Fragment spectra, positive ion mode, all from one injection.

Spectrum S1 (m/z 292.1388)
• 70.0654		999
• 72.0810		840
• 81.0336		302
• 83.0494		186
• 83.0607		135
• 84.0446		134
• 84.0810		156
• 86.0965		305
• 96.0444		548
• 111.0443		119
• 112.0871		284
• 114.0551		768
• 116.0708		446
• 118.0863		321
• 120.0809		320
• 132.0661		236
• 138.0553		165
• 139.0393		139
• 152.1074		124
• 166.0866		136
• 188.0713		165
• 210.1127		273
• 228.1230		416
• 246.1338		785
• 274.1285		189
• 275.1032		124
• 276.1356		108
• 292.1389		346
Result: Ion C12H22NO7+, likely [M+H]+ of C12H21NO7; structure open. Class: Carboxylic acids and derivatives. Elutes at 0.9 min.
Ranked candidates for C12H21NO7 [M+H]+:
CC(C)C(NC(=O)C1(O)CC(O)C(O)C(O)C1)C(=O)O (in silico): 18%
other: 82%
Peak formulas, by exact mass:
m/z 70.0654 C4H8N+
m/z 72.0810 C4H10N+
m/z 81.0336 C5H5O+
m/z 83.0494 C5H7O+
m/z 84.0446 C4H6NO+
m/z 84.0810 C5H10N+
m/z 86.0965 C5H12N+
m/z 96.0444 C5H6NO+
m/z 111.0443 C6H7O2+
m/z 114.0551 C5H8NO2+
m/z 116.0708 C5H10NO2+
m/z 118.0863 C5H12NO2+
m/z 120.0809 C8H10N+
m/z 132.0661 C5H10NO3+
m/z 138.0553 C7H8NO2+
m/z 139.0393 C7H7O3+
m/z 152.1074 C9H14NO+
m/z 166.0866 C9H12NO2+
m/z 188.0713 C11H10NO2+
m/z 210.1127 C11H16NO3+ (CH6O4 lost)
m/z 228.1230 C11H18NO4+ (CH2O2 + H2O lost)
m/z 246.1338 C11H20NO5+ (CH2O2 lost)
m/z 274.1285 C12H20NO6+ (H2O lost)
m/z 292.1389 C12H22NO7+ (precursor)

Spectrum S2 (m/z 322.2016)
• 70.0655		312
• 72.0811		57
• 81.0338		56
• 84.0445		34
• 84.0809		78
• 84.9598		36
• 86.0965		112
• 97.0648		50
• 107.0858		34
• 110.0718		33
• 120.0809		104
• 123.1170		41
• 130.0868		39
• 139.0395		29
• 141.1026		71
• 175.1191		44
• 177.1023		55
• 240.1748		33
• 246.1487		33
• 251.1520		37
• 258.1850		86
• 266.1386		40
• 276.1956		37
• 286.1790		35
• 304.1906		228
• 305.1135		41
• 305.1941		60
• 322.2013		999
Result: Composition C18H28NO4+; not identified further. Elutes at 0.9 min.
Ranked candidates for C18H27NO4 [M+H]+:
CC(C)=CCCC(C)CNC(Cc1ccc(O)c(O)c1)C(=O)O: 18%
Tyr-C9:0, CCCCCCCCC(=O)NC(Cc1ccc(O)cc1)C(=O)O: 4%
other: 78%
Peak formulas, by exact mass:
m/z 70.0655 C4H8N+
m/z 72.0811 C4H10N+
m/z 81.0338 C5H5O+
m/z 84.0445 C4H6NO+
m/z 84.0809 C5H10N+
m/z 86.0965 C5H12N+
m/z 97.0648 C6H9O+
m/z 107.0858 C8H11+
m/z 120.0809 C8H10N+
m/z 123.1170 C9H15+
m/z 130.0868 C6H12NO2+
m/z 139.0395 C7H7O3+
m/z 240.1748 C17H22N+ (CH6O4 lost)
m/z 246.1487 C15H20NO2+ (C3H8O2 lost)
m/z 251.1520 C14H21NO3+•
m/z 258.1850 C17H24NO+ (CH2O2 + H2O lost)
m/z 266.1386 C14H20NO4+ (C4H8 lost)
m/z 276.1956 C17H26NO2+ (CH2O2 lost)
m/z 304.1906 C18H26NO3+ (H2O lost)
m/z 322.2013 C18H28NO4+ (precursor)

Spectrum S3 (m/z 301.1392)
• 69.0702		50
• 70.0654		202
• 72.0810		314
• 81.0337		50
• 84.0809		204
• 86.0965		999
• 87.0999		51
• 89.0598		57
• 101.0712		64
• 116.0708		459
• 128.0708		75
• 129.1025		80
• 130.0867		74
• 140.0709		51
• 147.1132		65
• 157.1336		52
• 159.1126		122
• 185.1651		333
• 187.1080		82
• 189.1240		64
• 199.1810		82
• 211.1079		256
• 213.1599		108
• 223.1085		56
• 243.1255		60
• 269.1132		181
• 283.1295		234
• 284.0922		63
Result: Ion formula probably C13H21N2O6+. Class: Carboxylic acids and derivatives. Elutes at 1.0 min.
Peak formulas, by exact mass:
m/z 69.0702 C5H9+
m/z 70.0654 C4H8N+
m/z 72.0810 C4H10N+
m/z 81.0337 C5H5O+
m/z 84.0809 C5H10N+
m/z 86.0965 C5H12N+
m/z 89.0598 C4H9O2+
m/z 101.0712 C4H9N2O+
m/z 116.0708 C5H10NO2+
m/z 128.0708 C6H10NO2+
m/z 129.1025 C6H13N2O+
m/z 130.0867 C6H12NO2+
m/z 140.0709 C7H10NO2+
m/z 147.1132 C6H15N2O2+
m/z 157.1336 C8H17N2O+
m/z 159.1126 C7H15N2O2+
m/z 185.1651 C10H21N2O+
m/z 187.1080 C8H15N2O3+
m/z 189.1240 C8H17N2O3+
m/z 211.1079 C10H15N2O3+ (C3H6O3 lost)
m/z 213.1599 C11H21N2O2+ (C2O4 lost)
m/z 223.1085 C11H15N2O3+ (C2H6O3 lost)
m/z 269.1132 C12H17N2O5+ (CH4O lost)
m/z 283.1295 C13H19N2O5+ (H2O lost)

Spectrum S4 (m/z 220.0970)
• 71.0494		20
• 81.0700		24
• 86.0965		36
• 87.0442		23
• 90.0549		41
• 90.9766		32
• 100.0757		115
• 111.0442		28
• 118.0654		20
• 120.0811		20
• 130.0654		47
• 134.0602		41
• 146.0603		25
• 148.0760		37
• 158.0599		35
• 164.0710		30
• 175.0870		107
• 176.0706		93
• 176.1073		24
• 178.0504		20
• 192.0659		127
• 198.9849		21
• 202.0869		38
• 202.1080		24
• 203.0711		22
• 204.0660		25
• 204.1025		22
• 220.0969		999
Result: Composition C12H14NO3+; not identified further. Elutes at 1.0 min.
Peak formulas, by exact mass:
m/z 71.0494 C4H7O+
m/z 81.0700 C6H9+
m/z 87.0442 C4H7O2+
m/z 90.0549 C3H8NO2+
m/z 100.0757 C5H10NO+
m/z 111.0442 C6H7O2+
m/z 118.0654 C8H8N+
m/z 120.0811 C8H10N+
m/z 130.0654 C9H8N+ (C3H6O3 lost)
m/z 134.0602 C8H8NO+ (C4H6O2 lost)
m/z 146.0603 C9H8NO+ (C3H6O2 lost)
m/z 148.0760 C9H10NO+ (C3H4O2 lost)
m/z 158.0599 C10H8NO+ (C2H6O2 lost)
m/z 164.0710 C9H10NO2+ (C3H4O lost)
m/z 176.0706 C10H10NO2+ (C2H4O lost)
m/z 176.1073 C11H14NO+ (CO2 lost)
m/z 178.0504 C9H8NO3+ (C3H6 lost)
m/z 192.0659 C10H10NO3+ (C2H4 lost)
m/z 202.0869 C12H12NO2+ (H2O lost)
m/z 203.0711 C12H11O3+ (NH3 lost)
m/z 204.0660 C11H10NO3+ (CH4 lost)
m/z 220.0969 C12H14NO3+ (precursor)

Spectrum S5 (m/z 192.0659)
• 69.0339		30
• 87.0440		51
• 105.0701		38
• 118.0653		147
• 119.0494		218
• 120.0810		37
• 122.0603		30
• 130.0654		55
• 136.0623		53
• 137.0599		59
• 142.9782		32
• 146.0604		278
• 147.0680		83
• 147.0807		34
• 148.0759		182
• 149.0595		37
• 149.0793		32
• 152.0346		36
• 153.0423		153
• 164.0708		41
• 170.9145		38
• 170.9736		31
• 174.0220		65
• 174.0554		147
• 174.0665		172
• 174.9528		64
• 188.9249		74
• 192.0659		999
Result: Composition C10H10NO3+; not identified further. Elutes at 1.0 min.
Peak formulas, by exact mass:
m/z 69.0339 C4H5O+
m/z 87.0440 C4H7O2+
m/z 105.0701 C8H9+ (C2HNO3 lost)
m/z 118.0653 C8H8N+ (C2H2O3 lost)
m/z 119.0494 C8H7O+ (C2H3NO2 lost)
m/z 120.0810 C8H10N+ (C2O3 lost)
m/z 122.0603 C7H8NO+ (C3H2O2 lost)
m/z 130.0654 C9H8N+ (CH2O3 lost)
m/z 137.0599 C8H9O2+ (C2HNO lost)
m/z 146.0604 C9H8NO+ (CH2O2 lost)
m/z 147.0680 C9H9NO+•
m/z 148.0759 C9H10NO+ (CO2 lost)
m/z 149.0595 C9H9O2+ (HNCO lost)
m/z 152.0346 C7H6NO3+ (C3H4 lost)
m/z 153.0423 C7H7NO3+•
m/z 164.0708 C9H10NO2+ (CO lost)
m/z 174.0554 C10H8NO2+ (H2O lost)
m/z 192.0659 C10H10NO3+ (precursor)

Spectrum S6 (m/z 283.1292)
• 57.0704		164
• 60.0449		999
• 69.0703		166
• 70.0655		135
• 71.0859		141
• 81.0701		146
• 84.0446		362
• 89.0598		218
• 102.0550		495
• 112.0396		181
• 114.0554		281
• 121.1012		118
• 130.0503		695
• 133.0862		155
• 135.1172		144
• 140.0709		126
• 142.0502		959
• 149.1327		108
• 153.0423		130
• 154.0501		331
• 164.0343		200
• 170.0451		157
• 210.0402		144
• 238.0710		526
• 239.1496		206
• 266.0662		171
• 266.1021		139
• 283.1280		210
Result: Composition C13H19N2O5+; not identified further. Elutes at 1.0 min.
Peak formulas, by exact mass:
m/z 57.0704 C4H9+
m/z 60.0449 C2H6NO+
m/z 69.0703 C5H9+
m/z 70.0655 C4H8N+
m/z 71.0859 C5H11+
m/z 81.0701 C6H9+
m/z 84.0446 C4H6NO+
m/z 89.0598 C4H9O2+
m/z 102.0550 C4H8NO2+
m/z 112.0396 C5H6NO2+
m/z 114.0554 C5H8NO2+
m/z 121.1012 C9H13+
m/z 130.0503 C5H8NO3+
m/z 133.0862 C6H13O3+
m/z 135.1172 C10H15+
m/z 140.0709 C7H10NO2+
m/z 142.0502 C6H8NO3+
m/z 149.1327 C11H17+
m/z 153.0423 C7H7NO3+•
m/z 154.0501 C7H8NO3+
m/z 164.0343 C8H6NO3+
m/z 170.0451 C7H8NO4+
m/z 210.0402 C9H8NO5+ (C4H11N lost)
m/z 238.0710 C11H12NO5+ (C2H7N lost)
m/z 266.1021 C13H16NO5+ (NH3 lost)
m/z 283.1280 C13H19N2O5+ (precursor)

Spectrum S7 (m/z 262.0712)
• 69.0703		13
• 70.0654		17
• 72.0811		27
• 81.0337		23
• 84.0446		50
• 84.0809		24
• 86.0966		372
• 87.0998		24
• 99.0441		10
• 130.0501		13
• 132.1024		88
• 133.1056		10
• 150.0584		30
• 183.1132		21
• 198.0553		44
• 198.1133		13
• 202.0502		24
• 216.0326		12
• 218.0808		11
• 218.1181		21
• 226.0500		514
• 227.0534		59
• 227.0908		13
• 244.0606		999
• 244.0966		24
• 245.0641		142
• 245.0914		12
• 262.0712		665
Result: Composition C13H12NO5+; not identified further. Elutes at 1.0 min.
Peak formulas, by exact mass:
m/z 84.0446 C4H6NO+
m/z 198.0553 C12H8NO2+ (CH2O2 + H2O lost)
m/z 226.0500 C13H8NO3+ (2 H2O lost)
m/z 244.0606 C13H10NO4+ (H2O lost)
m/z 262.0712 C13H12NO5+ (precursor)

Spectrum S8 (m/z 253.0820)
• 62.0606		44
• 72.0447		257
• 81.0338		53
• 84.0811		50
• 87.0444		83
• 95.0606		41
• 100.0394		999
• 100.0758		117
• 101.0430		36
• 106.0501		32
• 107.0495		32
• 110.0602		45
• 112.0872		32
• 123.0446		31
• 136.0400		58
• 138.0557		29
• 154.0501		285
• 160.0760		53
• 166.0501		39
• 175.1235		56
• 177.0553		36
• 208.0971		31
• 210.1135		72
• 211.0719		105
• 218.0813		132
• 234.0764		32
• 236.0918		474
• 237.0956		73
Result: Ion C11H13N2O5+, likely [M+H]+ of C11H12N2O5; structure open. Elutes at 1.2 min.
Ranked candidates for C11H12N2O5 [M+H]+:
5-[(2-acetamidoacetyl)amino]-2-hydroxybenzoic acid, CC(=O)NCC(=O)Nc1ccc(O)c(C(=O)O)c1: 25%
2-[(2-acetamidoacetyl)amino]-5-hydroxybenzoic acid, CC(=O)NCC(=O)Nc1ccc(O)cc1C(=O)O: 4%
other: 71%
Peak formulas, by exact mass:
m/z 62.0606 C2H8NO+
m/z 72.0447 C3H6NO+
m/z 81.0338 C5H5O+
m/z 84.0811 C5H10N+
m/z 87.0444 C4H7O2+
m/z 95.0606 C5H7N2+
m/z 100.0394 C4H6NO2+
m/z 100.0758 C5H10NO+
m/z 110.0602 C6H8NO+
m/z 136.0400 C7H6NO2+
m/z 154.0501 C7H8NO3+ (C4H5NO2 lost)
m/z 160.0760 C10H10NO+ (CH3NO4 lost)
m/z 211.0719 C9H11N2O4+ (C2H2O lost)

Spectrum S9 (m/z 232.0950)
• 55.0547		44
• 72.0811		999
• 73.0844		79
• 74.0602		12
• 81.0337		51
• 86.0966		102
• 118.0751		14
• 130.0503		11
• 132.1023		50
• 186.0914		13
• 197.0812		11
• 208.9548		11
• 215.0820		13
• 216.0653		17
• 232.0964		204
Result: Composition C11H15NNaO3+; not identified further. Another ion of the same compound would help confirm this. Elutes at 1.2 min.
Peak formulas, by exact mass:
m/z 55.0547 C4H7+
m/z 72.0811 C4H10N+
m/z 81.0337 C5H5O+
m/z 86.0966 C5H12N+
m/z 232.0964 C11H15NNaO3+ (precursor)

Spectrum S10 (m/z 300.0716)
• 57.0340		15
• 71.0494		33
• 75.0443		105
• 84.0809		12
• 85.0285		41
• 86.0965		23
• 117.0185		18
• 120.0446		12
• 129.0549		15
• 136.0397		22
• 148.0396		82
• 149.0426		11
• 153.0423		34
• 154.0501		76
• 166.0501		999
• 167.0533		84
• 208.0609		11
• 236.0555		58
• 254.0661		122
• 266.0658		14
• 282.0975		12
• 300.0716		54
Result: Ion C12H14NO8+, likely [M+H]+ of C12H13NO8; structure open. Elutes at 1.2 min.
Peak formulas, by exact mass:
m/z 75.0443 C3H7O2+
m/z 85.0285 C4H5O2+
m/z 148.0396 C8H6NO2+
m/z 154.0501 C7H8NO3+
m/z 166.0501 C8H8NO3+
m/z 236.0555 C11H10NO5+ (CH2O2 + H2O lost)
m/z 254.0661 C11H12NO6+ (CH2O2 lost)
m/z 300.0716 C12H14NO8+ (precursor)

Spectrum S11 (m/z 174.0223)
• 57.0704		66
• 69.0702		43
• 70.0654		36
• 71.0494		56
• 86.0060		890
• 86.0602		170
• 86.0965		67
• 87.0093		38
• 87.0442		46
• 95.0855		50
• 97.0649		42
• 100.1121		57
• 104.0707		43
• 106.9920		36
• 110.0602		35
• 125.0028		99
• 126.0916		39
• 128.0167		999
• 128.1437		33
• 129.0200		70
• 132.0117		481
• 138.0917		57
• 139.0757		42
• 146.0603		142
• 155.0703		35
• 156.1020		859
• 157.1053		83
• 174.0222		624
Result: Composition C6H8NO3S+; not identified further. Elutes at 1.3 min.
Ranked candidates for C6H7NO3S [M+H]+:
CC(=O)C1=NC(C(=O)O)CS1 (in silico): 16%
7-oxo-4-thia-1-azabicyclo[3.2.0]heptane-2-carboxylic acid, O=C(O)C1CSC2CC(=O)N21: 11%
7-oxo-4-thia-1-azabicyclo[3.2.0]heptane-3-carboxylic acid, O=C(O)C1CN2C(=O)CC2S1: 4%
other: 69%
Peak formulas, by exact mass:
m/z 71.0494 C4H7O+
m/z 86.0060 C3H4NS+ (C3H4O3 lost)
m/z 86.0602 C4H8NO+ (C2O2S lost)
m/z 87.0442 C4H7O2+ (C2HNOS lost)
m/z 128.0167 C5H6NOS+ (CH2O2 lost)
m/z 132.0117 C4H6NO2S+ (C2H2O lost)
m/z 174.0222 C6H8NO3S+ (precursor)

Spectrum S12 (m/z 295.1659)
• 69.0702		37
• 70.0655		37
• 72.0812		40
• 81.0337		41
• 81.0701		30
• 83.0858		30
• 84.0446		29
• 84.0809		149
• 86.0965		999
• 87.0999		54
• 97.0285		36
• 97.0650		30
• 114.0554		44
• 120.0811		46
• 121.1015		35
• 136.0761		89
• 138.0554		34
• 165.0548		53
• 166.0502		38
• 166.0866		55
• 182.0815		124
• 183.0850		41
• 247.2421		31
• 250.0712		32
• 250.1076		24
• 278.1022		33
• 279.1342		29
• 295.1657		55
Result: H-Leu-Tyr-OH, CC(C)CC(N)C(=O)NC(Cc1ccc(O)cc1)C(=O)O or a close isomer (C15H22N2O4, [M+H]+). Class: Carboxylic acids and derivatives. Elutes at 1.3 min.
Ranked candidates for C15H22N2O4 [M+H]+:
H-Leu-Tyr-OH, CC(C)CC(N)C(=O)NC(Cc1ccc(O)cc1)C(=O)O: 22%
Ile-Tyr, CCC(C)C(N)C(=O)NC(Cc1ccc(O)cc1)C(=O)O: 7%
other: 71%
Peak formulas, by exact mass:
m/z 81.0337 C5H5O+
m/z 84.0809 C5H10N+
m/z 86.0965 C5H12N+
m/z 114.0554 C5H8NO2+
m/z 120.0811 C8H10N+
m/z 136.0761 C8H10NO+
m/z 165.0548 C9H9O3+
m/z 166.0866 C9H12NO2+
m/z 182.0815 C9H12NO3+
m/z 295.1657 C15H23N2O4+ (precursor)

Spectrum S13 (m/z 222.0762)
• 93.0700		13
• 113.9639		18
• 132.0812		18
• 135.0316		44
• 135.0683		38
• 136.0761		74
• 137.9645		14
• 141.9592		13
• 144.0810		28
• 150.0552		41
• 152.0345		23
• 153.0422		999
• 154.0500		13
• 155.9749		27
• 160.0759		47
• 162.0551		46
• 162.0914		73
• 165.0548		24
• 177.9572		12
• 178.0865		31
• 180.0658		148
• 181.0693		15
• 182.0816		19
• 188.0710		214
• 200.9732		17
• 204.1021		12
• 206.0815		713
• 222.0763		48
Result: Ion formula probably C11H12NO4+. Elutes at 1.3 min.
Peak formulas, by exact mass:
m/z 136.0761 C8H10NO+ (C3H2O3 lost)
m/z 150.0552 C8H8NO2+ (C3H4O2 lost)
m/z 153.0422 C7H7NO3+•
m/z 160.0759 C10H10NO+ (CH2O3 lost)
m/z 162.0551 C9H8NO2+ (C2H4O2 lost)
m/z 180.0658 C9H10NO3+ (C2H2O lost)
m/z 222.0763 C11H12NO4+ (precursor)

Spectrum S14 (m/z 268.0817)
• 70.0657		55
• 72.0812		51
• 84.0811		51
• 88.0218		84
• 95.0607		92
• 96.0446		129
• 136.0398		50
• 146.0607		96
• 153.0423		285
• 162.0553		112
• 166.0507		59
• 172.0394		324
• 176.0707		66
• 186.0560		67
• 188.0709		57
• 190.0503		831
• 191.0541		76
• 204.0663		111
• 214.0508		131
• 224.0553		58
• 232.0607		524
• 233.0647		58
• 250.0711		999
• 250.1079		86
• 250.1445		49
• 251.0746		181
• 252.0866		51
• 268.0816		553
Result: Ion C12H14NO6+, likely [M+H]+ of C12H13NO6; structure open. Elutes at 1.4 min.
Peak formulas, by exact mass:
m/z 70.0657 C4H8N+
m/z 72.0812 C4H10N+
m/z 84.0811 C5H10N+
m/z 96.0446 C5H6NO+
m/z 136.0398 C7H6NO2+
m/z 146.0607 C9H8NO+
m/z 153.0423 C7H7NO3+•
m/z 162.0553 C9H8NO2+
m/z 166.0507 C8H8NO3+
m/z 172.0394 C10H6NO2+ (C2H8O4 lost)
m/z 176.0707 C10H10NO2+ (C2H4O4 lost)
m/z 186.0560 C11H8NO2+ (CH6O4 lost)
m/z 188.0709 C11H10NO2+ (CH4O4 lost)
m/z 190.0503 C10H8NO3+ (C2H6O3 lost)
m/z 204.0663 C11H10NO3+ (CH2O2 + H2O lost)
m/z 214.0508 C12H8NO3+ (3 H2O lost)
m/z 224.0553 C10H10NO5+ (C2H4O lost)
m/z 232.0607 C12H10NO4+ (2 H2O lost)
m/z 250.0711 C12H12NO5+ (H2O lost)
m/z 268.0816 C12H14NO6+ (precursor)

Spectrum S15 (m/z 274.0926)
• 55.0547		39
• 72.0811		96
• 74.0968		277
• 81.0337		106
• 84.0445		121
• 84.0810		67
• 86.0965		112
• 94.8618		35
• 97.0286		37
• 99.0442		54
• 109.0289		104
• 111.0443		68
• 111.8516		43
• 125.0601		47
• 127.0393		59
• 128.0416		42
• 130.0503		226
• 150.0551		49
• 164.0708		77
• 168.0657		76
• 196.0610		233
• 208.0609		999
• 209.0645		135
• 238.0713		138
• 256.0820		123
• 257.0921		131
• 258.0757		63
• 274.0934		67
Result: Composition C11H16NO7+; not identified further. Class: Carboxylic acids and derivatives. Elutes at 1.5 min.
Ranked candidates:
O=CC(OC(=O)C1CCC(=O)N1)C(O)C(O)C(O)CO as [M+H-H2O]+ (in silico): 13%
NC(CCC(=O)O)C(=O)OC(C=O)C(O)C(O)C(O)CO as [M+H-2H2O]+: 6%
NC(CCC(=O)OCC(=O)C(O)C(O)C(O)CO)C(=O)O as [M+H-2H2O]+: 3%
other: 78%
Peak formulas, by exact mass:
m/z 72.0811 C4H10N+
m/z 74.0968 C4H12N+
m/z 81.0337 C5H5O+
m/z 84.0445 C4H6NO+
m/z 84.0810 C5H10N+
m/z 86.0965 C5H12N+
m/z 99.0442 C5H7O2+
m/z 109.0289 C6H5O2+
m/z 111.0443 C6H7O2+
m/z 125.0601 C7H9O2+
m/z 127.0393 C6H7O3+
m/z 130.0503 C5H8NO3+
m/z 150.0551 C8H8NO2+
m/z 164.0708 C9H10NO2+
m/z 168.0657 C8H10NO3+
m/z 196.0610 C9H10NO4+ (C2H6O3 lost)
m/z 208.0609 C10H10NO4+ (CH6O3 lost)
m/z 238.0713 C11H12NO5+ (2 H2O lost)
m/z 256.0820 C11H14NO6+ (H2O lost)
m/z 274.0934 C11H16NO7+ (precursor)

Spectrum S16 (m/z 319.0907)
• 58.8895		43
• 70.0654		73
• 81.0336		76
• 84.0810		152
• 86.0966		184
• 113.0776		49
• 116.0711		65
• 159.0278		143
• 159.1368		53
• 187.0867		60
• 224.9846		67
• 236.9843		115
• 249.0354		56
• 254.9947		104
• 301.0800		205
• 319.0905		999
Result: Ion C13H16N2NaO6+, likely [M+Na]+ of C13H16N2O6; structure open. Another ion of the same compound would help confirm this. Elutes at 1.6 min.
Peak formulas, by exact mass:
m/z 70.0654 C4H8N+
m/z 81.0336 C5H5O+
m/z 84.0810 C5H10N+
m/z 86.0966 C5H12N+
m/z 116.0711 C5H10NO2+
m/z 187.0867 C11H11N2O+
m/z 301.0800 C13H14N2NaO5+ (H2O lost)
m/z 319.0905 C13H16N2NaO6+ (precursor)

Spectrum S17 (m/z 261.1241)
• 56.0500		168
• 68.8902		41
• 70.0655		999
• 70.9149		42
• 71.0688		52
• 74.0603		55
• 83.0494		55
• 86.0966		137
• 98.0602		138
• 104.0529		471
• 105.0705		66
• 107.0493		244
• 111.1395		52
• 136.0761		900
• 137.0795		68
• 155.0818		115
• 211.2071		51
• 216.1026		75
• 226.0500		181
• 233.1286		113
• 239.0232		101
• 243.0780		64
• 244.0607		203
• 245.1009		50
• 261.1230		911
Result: cyclo(tyrosyl-prolyl), O=C1NC(Cc2ccc(O)cc2)C(=O)N2CCCC12 or a close isomer (C14H16N2O3, [M+H]+). Class: Carboxylic acids and derivatives. Elutes at 1.6 min.
Ranked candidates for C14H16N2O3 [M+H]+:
cyclo(tyrosyl-prolyl), O=C1NC(Cc2ccc(O)cc2)C(=O)N2CCCC12: 96%
other: 4%
Peak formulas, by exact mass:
m/z 56.0500 C3H6N+
m/z 70.0655 C4H8N+
m/z 74.0603 C3H8NO+
m/z 83.0494 C5H7O+
m/z 86.0966 C5H12N+
m/z 98.0602 C5H8NO+
m/z 105.0705 C8H9+
m/z 107.0493 C7H7O+
m/z 136.0761 C8H10NO+
m/z 155.0818 C7H11N2O2+
m/z 216.1026 C13H14NO2+ (CH3NO lost)
m/z 233.1286 C13H17N2O2+ (CO lost)
m/z 261.1230 C14H17N2O3+ (precursor)

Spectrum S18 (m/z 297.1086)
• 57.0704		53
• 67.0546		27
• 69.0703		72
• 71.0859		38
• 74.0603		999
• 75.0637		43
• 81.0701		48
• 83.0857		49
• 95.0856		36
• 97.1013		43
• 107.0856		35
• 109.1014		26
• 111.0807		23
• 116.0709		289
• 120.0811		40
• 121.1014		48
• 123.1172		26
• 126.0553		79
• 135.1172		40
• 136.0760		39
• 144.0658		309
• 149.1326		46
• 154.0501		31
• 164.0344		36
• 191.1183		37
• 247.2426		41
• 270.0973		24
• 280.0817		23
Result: Ion C13H17N2O6+, likely [M+H]+ of C13H16N2O6; structure open. Elutes at 1.7 min.
Peak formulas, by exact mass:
m/z 57.0704 C4H9+
m/z 69.0703 C5H9+
m/z 74.0603 C3H8NO+
m/z 81.0701 C6H9+
m/z 83.0857 C6H11+
m/z 97.1013 C7H13+
m/z 116.0709 C5H10NO2+
m/z 120.0811 C8H10N+
m/z 121.1014 C9H13+
m/z 126.0553 C6H8NO2+
m/z 135.1172 C10H15+
m/z 144.0658 C6H10NO3+
m/z 149.1326 C11H17+

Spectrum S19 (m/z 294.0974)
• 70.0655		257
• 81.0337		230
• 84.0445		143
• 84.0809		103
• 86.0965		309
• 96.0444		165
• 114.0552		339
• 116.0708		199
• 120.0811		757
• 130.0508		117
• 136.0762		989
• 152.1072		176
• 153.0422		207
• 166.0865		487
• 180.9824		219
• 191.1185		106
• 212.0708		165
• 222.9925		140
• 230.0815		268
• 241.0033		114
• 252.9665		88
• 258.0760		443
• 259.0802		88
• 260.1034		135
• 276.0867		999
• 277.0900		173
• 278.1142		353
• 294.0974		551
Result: Ion C14H16NO6+, likely [M+H]+ of C14H15NO6; structure open. Class: Carboxylic acids and derivatives. Elutes at 1.7 min.
Peak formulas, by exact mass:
m/z 70.0655 C4H8N+
m/z 81.0337 C5H5O+
m/z 84.0445 C4H6NO+
m/z 84.0809 C5H10N+
m/z 96.0444 C5H6NO+
m/z 114.0552 C5H8NO2+
m/z 116.0708 C5H10NO2+
m/z 120.0811 C8H10N+
m/z 130.0508 C5H8NO3+
m/z 136.0762 C8H10NO+
m/z 153.0422 C7H7NO3+•
m/z 166.0865 C9H12NO2+
m/z 212.0708 C13H10NO2+ (CH6O4 lost)
m/z 230.0815 C13H12NO3+ (CH2O2 + H2O lost)
m/z 258.0760 C14H12NO4+ (2 H2O lost)
m/z 276.0867 C14H14NO5+ (H2O lost)
m/z 294.0974 C14H16NO6+ (precursor)

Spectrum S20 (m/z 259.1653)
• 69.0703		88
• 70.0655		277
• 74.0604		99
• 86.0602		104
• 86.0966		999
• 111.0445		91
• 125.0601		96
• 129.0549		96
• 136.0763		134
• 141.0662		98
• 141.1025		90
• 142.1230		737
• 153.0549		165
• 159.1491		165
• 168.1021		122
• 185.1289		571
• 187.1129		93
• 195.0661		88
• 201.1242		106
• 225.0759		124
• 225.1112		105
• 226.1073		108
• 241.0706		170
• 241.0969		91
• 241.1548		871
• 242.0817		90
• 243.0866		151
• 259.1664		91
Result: Ion C12H23N2O4+, likely [M+H]+ of C12H22N2O4; structure open. Class: Carboxylic acids and derivatives. Elutes at 1.7 min.
Ranked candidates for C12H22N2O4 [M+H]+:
CCC(=O)NCCCCCNC(=O)CCC(=O)O (in silico): 18%
other: 82%
Peak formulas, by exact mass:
m/z 69.0703 C5H9+
m/z 70.0655 C4H8N+
m/z 74.0604 C3H8NO+
m/z 86.0602 C4H8NO+
m/z 86.0966 C5H12N+
m/z 111.0445 C6H7O2+
m/z 125.0601 C7H9O2+
m/z 129.0549 C6H9O3+
m/z 136.0763 C8H10NO+
m/z 141.0662 C6H9N2O2+
m/z 141.1025 C7H13N2O+
m/z 142.1230 C8H16NO+
m/z 159.1491 C8H19N2O+
m/z 168.1021 C9H14NO2+ (C3H9NO2 lost)
m/z 185.1289 C9H17N2O2+ (C3H6O2 lost)
m/z 201.1242 C9H17N2O3+ (C3H6O lost)
m/z 241.1548 C12H21N2O3+ (H2O lost)
m/z 259.1664 C12H23N2O4+ (precursor)

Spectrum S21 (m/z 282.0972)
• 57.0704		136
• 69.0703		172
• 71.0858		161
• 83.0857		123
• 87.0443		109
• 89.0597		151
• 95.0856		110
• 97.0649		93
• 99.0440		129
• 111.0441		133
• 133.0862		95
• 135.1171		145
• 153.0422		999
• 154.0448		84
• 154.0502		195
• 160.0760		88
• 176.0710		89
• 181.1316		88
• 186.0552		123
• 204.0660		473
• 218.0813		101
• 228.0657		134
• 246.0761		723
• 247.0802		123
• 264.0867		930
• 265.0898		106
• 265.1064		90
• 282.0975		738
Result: Ion C13H16NO6+, likely [M+H]+ of C13H15NO6; structure open. Elutes at 1.8 min.
Peak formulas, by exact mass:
m/z 57.0704 C4H9+
m/z 69.0703 C5H9+
m/z 71.0858 C5H11+
m/z 83.0857 C6H11+
m/z 87.0443 C4H7O2+
m/z 89.0597 C4H9O2+
m/z 95.0856 C7H11+
m/z 97.0649 C6H9O+
m/z 99.0440 C5H7O2+
m/z 111.0441 C6H7O2+
m/z 135.1171 C10H15+
m/z 153.0422 C7H7NO3+•
m/z 154.0502 C7H8NO3+
m/z 160.0760 C10H10NO+
m/z 176.0710 C10H10NO2+
m/z 186.0552 C11H8NO2+ (C2H8O4 lost)
m/z 204.0660 C11H10NO3+ (C2H6O3 lost)
m/z 218.0813 C12H12NO3+ (CH2O2 + H2O lost)
m/z 228.0657 C13H10NO3+ (3 H2O lost)
m/z 246.0761 C13H12NO4+ (2 H2O lost)
m/z 264.0867 C13H14NO5+ (H2O lost)
m/z 282.0975 C13H16NO6+ (precursor)

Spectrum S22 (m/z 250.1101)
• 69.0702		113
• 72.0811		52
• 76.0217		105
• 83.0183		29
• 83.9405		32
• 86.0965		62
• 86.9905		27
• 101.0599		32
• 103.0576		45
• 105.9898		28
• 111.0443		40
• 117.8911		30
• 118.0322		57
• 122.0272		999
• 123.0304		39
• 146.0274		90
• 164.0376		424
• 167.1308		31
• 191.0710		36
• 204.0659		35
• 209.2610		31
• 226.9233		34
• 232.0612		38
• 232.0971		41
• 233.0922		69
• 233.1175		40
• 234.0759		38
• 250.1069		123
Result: Ion C10H20NO4S+, likely [M+H]+ of C10H19NO4S; structure open. Class: Carboxylic acids and derivatives. Elutes at 1.8 min.
Ranked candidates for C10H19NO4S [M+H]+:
N-acetylfelinine*, CC(=O)NC(CSC(C)(C)CCO)C(=O)O: 17%
CC(=O)NC(CSCCC(C)(C)O)C(=O)O: 4%
other: 79%
Peak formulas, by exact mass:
m/z 69.0702 C5H9+
m/z 72.0811 C4H10N+
m/z 76.0217 C2H6NS+
m/z 86.0965 C5H12N+
m/z 103.0576 C5H11S+
m/z 111.0443 C6H7O2+
m/z 118.0322 C4H8NOS+
m/z 122.0272 C3H8NO2S+
m/z 146.0274 C5H8NO2S+
m/z 164.0376 C5H10NO3S+ (C5H10O lost)

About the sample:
Organism: Homo sapiens
MS platform: Q Exactive
Preparation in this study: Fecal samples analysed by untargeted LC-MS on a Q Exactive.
Material: feces
Clinical group: inflammatory bowel disease
Project: IBD Stool Samples Metabolomics
